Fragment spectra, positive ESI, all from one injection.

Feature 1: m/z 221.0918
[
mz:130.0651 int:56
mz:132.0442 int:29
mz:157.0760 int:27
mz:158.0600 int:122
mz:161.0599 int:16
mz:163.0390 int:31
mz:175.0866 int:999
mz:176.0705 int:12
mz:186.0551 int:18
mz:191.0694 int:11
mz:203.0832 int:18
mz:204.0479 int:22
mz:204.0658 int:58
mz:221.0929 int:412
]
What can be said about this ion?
Main product ions: 204.0658 C11H10NO3+, 175.0866 C10H11N2O+, 158.0600 C10H8NO+. Likely formula C11H12N2O3 ([M+H]+, ion C11H13N2O3+). Likely class: Indoles and derivatives. Confidence 0.96. RT 7.6 min.
Ranked candidates for C11H12N2O3 [M+H]+: Oxindolylalanine, NC(CC1C(=O)Nc2ccccc21)C(=O)O 59%; O=C(O)C1CC2c3ccccc3NOC2N1 4%; 2-(3-amino-2-oxo-3,4-dihydro-1H-quinolin-4-yl)acetic acid, NC1C(=O)Nc2ccccc2C1CC(=O)O 4%; O=C(O)C1CC2(O)c3ccccc3NC2N1 3%; something else 30%

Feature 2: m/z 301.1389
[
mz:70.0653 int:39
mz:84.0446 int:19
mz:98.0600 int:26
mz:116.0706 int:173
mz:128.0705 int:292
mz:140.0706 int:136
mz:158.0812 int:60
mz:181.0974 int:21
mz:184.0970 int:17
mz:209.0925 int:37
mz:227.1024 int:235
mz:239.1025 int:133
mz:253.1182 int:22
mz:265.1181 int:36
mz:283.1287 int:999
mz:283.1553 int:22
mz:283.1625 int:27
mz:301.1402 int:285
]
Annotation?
Likely formula C13H20N2O6 ([M+H]+, ion C13H21N2O6+). Likely class: Carboxylic acids and derivatives. Confidence 0.75. RT 7.6 min.
Ranked candidates for C13H20N2O6 [M+H]+: O=C(O)C1CCCN1C(=O)C1CCC(=O)N1CC(O)CO (in silico) 12%; something else 88%

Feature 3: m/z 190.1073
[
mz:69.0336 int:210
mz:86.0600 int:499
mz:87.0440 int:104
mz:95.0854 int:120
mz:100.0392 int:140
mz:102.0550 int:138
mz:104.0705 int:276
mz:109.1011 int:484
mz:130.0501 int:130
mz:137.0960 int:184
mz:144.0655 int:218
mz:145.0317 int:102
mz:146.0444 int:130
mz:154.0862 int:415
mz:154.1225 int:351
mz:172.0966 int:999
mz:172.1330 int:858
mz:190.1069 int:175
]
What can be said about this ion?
Ion formula C8H16NO4+; adduct and structure open. Confidence 1.00. RT 7.6 min.

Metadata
Sample origin: Homo sapiens
Preparation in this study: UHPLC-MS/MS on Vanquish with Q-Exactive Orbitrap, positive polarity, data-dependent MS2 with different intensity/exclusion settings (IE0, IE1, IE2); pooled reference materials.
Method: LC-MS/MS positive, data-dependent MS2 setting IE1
Extract: lyophilized
Treatment: vegan diet
Material: stool
Dataset: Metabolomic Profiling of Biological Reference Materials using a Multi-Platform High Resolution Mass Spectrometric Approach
